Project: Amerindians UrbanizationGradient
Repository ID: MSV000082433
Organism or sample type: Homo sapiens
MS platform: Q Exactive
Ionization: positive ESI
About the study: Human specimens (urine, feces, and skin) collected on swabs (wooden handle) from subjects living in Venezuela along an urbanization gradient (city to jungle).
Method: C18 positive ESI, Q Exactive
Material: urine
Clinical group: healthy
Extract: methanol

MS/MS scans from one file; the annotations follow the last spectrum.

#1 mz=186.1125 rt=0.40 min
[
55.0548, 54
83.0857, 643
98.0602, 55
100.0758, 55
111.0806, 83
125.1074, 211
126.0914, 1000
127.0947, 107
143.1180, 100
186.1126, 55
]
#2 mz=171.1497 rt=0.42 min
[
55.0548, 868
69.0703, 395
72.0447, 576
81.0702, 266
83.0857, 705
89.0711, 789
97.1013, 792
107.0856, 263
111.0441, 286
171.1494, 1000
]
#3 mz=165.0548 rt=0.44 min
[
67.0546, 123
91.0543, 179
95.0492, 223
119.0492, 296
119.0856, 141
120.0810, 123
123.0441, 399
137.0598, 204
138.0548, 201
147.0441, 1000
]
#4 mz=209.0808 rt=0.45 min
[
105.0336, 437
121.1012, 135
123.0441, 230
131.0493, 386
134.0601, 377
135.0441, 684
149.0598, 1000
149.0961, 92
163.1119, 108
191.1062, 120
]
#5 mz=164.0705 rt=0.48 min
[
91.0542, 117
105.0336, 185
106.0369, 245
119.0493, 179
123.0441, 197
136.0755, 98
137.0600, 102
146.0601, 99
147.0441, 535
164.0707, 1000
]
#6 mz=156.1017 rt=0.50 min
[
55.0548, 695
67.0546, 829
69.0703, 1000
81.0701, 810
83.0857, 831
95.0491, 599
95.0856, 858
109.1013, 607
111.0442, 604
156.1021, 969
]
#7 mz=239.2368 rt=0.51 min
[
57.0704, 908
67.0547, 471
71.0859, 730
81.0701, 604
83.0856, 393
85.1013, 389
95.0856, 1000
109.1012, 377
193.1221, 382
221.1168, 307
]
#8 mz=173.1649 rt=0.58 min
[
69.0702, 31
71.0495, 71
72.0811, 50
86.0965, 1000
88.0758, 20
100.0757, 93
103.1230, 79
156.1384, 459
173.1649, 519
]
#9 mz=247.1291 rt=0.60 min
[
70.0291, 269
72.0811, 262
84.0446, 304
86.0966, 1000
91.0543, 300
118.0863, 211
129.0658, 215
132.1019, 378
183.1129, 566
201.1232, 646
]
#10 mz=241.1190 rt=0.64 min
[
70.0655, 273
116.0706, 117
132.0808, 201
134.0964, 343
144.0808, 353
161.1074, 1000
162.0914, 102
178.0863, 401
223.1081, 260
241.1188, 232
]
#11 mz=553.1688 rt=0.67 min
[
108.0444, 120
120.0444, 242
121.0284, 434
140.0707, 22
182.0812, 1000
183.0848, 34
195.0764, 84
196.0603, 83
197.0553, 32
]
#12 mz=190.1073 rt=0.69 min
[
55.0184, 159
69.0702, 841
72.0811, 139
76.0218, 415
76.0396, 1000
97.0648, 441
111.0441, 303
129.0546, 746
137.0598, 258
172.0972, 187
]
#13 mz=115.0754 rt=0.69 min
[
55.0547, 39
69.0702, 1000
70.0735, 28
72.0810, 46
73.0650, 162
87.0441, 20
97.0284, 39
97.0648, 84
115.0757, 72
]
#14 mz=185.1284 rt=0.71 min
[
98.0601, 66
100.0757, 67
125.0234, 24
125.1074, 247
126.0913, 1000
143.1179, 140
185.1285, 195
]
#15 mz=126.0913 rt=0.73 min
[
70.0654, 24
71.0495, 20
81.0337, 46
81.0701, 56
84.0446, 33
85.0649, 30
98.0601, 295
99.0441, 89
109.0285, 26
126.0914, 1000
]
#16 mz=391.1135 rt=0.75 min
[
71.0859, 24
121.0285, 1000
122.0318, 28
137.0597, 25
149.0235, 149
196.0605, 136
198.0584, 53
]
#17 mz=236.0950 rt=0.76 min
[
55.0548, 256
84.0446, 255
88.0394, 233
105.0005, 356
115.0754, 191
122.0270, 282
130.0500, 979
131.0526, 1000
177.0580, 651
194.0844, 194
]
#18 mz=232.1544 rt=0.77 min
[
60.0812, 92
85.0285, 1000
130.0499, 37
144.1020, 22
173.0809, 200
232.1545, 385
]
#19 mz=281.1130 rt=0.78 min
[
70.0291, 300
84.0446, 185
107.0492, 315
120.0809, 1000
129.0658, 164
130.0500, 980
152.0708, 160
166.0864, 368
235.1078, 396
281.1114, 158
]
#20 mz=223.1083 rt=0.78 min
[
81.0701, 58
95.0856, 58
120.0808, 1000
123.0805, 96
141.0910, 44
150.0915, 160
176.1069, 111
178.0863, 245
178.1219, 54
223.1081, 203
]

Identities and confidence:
1 (186.1125): Ion formula C9H16NO3+; adduct and structure open. Confidence 0.99.
Peak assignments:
- 55.0548 C4H7+
- 83.0857 C6H11+
- 98.0602 C5H8NO+
- 100.0758 C5H10NO+
- 111.0806 C7H11O+
- 126.0914 C7H12NO+
- 186.1126 C9H16NO3+ precursor
2 (171.1497): Ion formula C9H19N2O+; adduct and structure open. Confidence 0.99.
Peak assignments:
- 55.0548 C4H7+
- 69.0703 C5H9+
- 72.0447 C3H6NO+
- 81.0702 C6H9+
- 83.0857 C6H11+
- 89.0711 C3H9N2O+
- 97.1013 C7H13+
- 107.0856 C8H11+
- 171.1494 C9H19N2O+ precursor
3 (165.0548): Formula only (level 4): ion C9H9O3+; adduct uncertain.
Peak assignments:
- 67.0546 C5H7+
- 91.0543 C7H7+
- 95.0492 C6H7O+
- 119.0492 C8H7O+
- 123.0441 C7H7O2+
- 137.0598 C8H9O2+
- 147.0441 C9H7O2+
4 (209.0808): Ion formula C11H13O4+; adduct and structure open.
Peak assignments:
- 105.0336 C7H5O+
- 121.1012 C9H13+
- 123.0441 C7H7O2+
- 131.0493 C9H7O+
- 135.0441 C8H7O2+
- 149.0598 C9H9O2+
5 (164.0705): Ion formula C9H10NO2+; adduct and structure open. Confidence 1.00.
Peak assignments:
- 91.0542 C7H7+
- 105.0336 C7H5O+
- 119.0493 C8H7O+
- 123.0441 C7H7O2+
- 136.0755 C8H10NO+
- 137.0600 C8H9O2+
- 146.0601 C9H8NO+
- 147.0441 C9H7O2+
- 164.0707 C9H10NO2+ precursor
6 (156.1017): Ion formula C8H14NO2+; adduct and structure open. Confidence 0.99.
Peak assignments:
- 55.0548 C4H7+
- 67.0546 C5H7+
- 69.0703 C5H9+
- 81.0701 C6H9+
- 83.0857 C6H11+
- 95.0491 C6H7O+
- 95.0856 C7H11+
- 111.0442 C6H7O2+
- 156.1021 C8H14NO2+ precursor
7 (239.2368): Ion formula C16H31O+; adduct and structure open. Likely class: Fatty Acyls. Confidence 1.00.
Peak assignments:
- 57.0704 C4H9+
- 67.0547 C5H7+
- 71.0859 C5H11+
- 81.0701 C6H9+
- 83.0856 C6H11+
- 85.1013 C6H13+
- 95.0856 C7H11+
- 109.1012 C8H13+
8 (173.1649): C9H21N2O+; most likely C9H20N2O as [M+H]+. No structure assigned. Likely class: Carboximidic acids and derivatives. Confidence 0.99.
Chance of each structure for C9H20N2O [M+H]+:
- N-(5-aminopentyl)butanamide, CCCC(=O)NCCCCCN (in silico) 11%
- N-(5-aminopentyl)-2-methylpropanamide, CC(C)C(=O)NCCCCCN 5%
- none of these 84%
Peak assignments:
- 71.0495 C4H7O+
- 72.0811 C4H10N+
- 86.0965 C5H12N+
- 100.0757 C5H10NO+
- 103.1230 C5H15N2+
- 156.1384 C9H18NO+
- 173.1649 C9H21N2O+ precursor
9 (247.1291): C10H19N2O5+; most likely C10H18N2O5 as [M+H]+. No structure assigned. Confidence 1.00.
Chance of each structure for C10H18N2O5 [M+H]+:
- beta-Asp-Ile, CCC(C)C(NC(=O)CC(N)C(=O)O)C(=O)O 6%
- Asp-Ile, CCC(C)C(NC(=O)C(N)CC(=O)O)C(=O)O 5%
- aspartylleucine, CC(C)CC(NC(=O)C(N)CC(=O)O)C(=O)O 5%
- none of these 84%
Peak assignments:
- 70.0291 C3H4NO+
- 72.0811 C4H10N+
- 84.0446 C4H6NO+
- 86.0966 C5H12N+
- 91.0543 C7H7+
- 118.0863 C5H12NO2+
- 129.0658 C5H9N2O2+
- 132.1019 C6H14NO2+
- 183.1129 C9H15N2O2+
- 201.1232 C9H17N2O3+
10 (241.1190): C11H17N2O4+; most likely C11H16N2O4 as [M+H]+. No structure assigned. Confidence 0.70.
Peak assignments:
- 70.0655 C4H8N+
- 116.0706 C5H10NO2+
- 132.0808 C9H10N+
- 134.0964 C9H12N+
- 144.0808 C10H10N+
- 161.1074 C10H13N2+
- 162.0914 C10H12NO+
- 178.0863 C10H12NO2+
- 223.1081 C11H15N2O3+
- 241.1188 C11H17N2O4+ precursor
11 (553.1688): Not annotated.
12 (190.1073): Ion formula C8H16NO4+; adduct and structure open. Likely class: Carboxylic acids and derivatives. Confidence 1.00.
Peak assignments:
- 55.0184 C3H3O+
- 69.0702 C5H9+
- 72.0811 C4H10N+
- 76.0396 C2H6NO2+
- 97.0648 C6H9O+
- 111.0441 C6H7O2+
- 129.0546 C6H9O3+
- 137.0598 C8H9O2+
- 172.0972 C8H14NO3+
13 (115.0754): C6H11O2+; most likely C6H10O2 as [M+H]+. No structure assigned. Likely class: Lactones. Confidence 0.97.
Peak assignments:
- 69.0702 C5H9+
- 73.0650 C4H9O+
- 97.0648 C6H9O+
- 115.0757 C6H11O2+ precursor
14 (185.1284): Ion formula C9H17N2O2+; adduct and structure open.
Peak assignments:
- 98.0601 C5H8NO+
- 100.0757 C5H10NO+
- 125.1074 C7H13N2+
- 126.0913 C7H12NO+
- 143.1179 C7H15N2O+
- 185.1285 C9H17N2O2+ precursor
15 (126.0913): Ion formula C7H12NO+; adduct and structure open. May be an in-source fragment.
Peak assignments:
- 70.0654 C4H8N+
- 71.0495 C4H7O+
- 81.0337 C5H5O+
- 81.0701 C6H9+
- 84.0446 C4H6NO+
- 85.0649 C5H9O+
- 98.0601 C5H8NO+
- 126.0914 C7H12NO+ precursor
16 (391.1135): Ion formula C18H19N2O8+; adduct and structure open. Confidence 0.98.
Chance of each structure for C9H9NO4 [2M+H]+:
- m-Hydroxyhippuric acid, O=C(O)CNC(=O)c1cccc(O)c1 30%
- Salicyluric acid, O=C(O)CNC(=O)c1ccccc1O 18%
- 4-Hydroxyhippuric acid, O=C(O)CNC(=O)c1ccc(O)cc1 18%
- none of these 34%
Peak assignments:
- 121.0285 C7H5O2+
- 149.0235 C8H5O3+
- 196.0605 C9H10NO4+
17 (236.0950): C9H18NO4S+; most likely C9H17NO4S as [M+H]+. No structure assigned. Likely class: Carboxylic acids and derivatives. Confidence 0.99.
Chance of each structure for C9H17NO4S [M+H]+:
- 2-acetamido-3-(4-hydroxybutan-2-ylsulfanyl)propanoic acid, CC(=O)NC(CSC(C)CCO)C(=O)O 12%
- CC(=O)NC(CSCC(C)CO)C(=O)O 5%
- none of these 83%
Peak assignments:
- 55.0548 C4H7+
- 84.0446 C4H6NO+
- 88.0394 C3H6NO2+
- 105.0005 C3H5O2S+
- 115.0754 C6H11O2+
- 122.0270 C3H8NO2S+
- 130.0500 C5H8NO3+
- 131.0526 C6H11OS+
- 177.0580 C7H13O3S+
- 194.0844 C7H16NO3S+
18 (232.1544): CAR 4:0, C11H21NO4, [M+H]+; acylcarnitine by its class-specific fragments. Branching and the place of the chain on the backbone are not determined.
Peak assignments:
- 60.0812 C3H10N+
- 85.0285 C4H5O2+
- 173.0809 C8H13O4+
- 232.1545 C11H22NO4+ precursor
19 (281.1130): C13H17N2O5+; most likely C13H16N2O5 as [M+H]+. No structure assigned. Likely class: Carboxylic acids and derivatives.
Chance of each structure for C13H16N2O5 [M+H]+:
- 3-hydroxyphenylacetoylglutamine, NC(=O)CCC(NC(=O)Cc1cccc(O)c1)C(=O)O 10%
- NC(=O)CCC(NC(=O)Cc1ccc(O)cc1)C(=O)O (in silico) 6%
- none of these 84%
Peak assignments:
- 70.0291 C3H4NO+
- 84.0446 C4H6NO+
- 107.0492 C7H7O+
- 120.0809 C8H10N+
- 129.0658 C5H9N2O2+
- 130.0500 C5H8NO3+
- 152.0708 C8H10NO2+
- 166.0864 C9H12NO2+
- 235.1078 C12H15N2O3+
- 281.1114 C13H17N2O5+ precursor
20 (223.1083): Ion formula C11H15N2O3+; adduct and structure open. Confidence 0.99.
Peak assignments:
- 81.0701 C6H9+
- 95.0856 C7H11+
- 120.0808 C8H10N+
- 123.0805 C8H11O+
- 141.0910 C8H13O2+
- 150.0915 C9H12NO+
- 178.0863 C10H12NO2+
- 223.1081 C11H15N2O3+ precursor
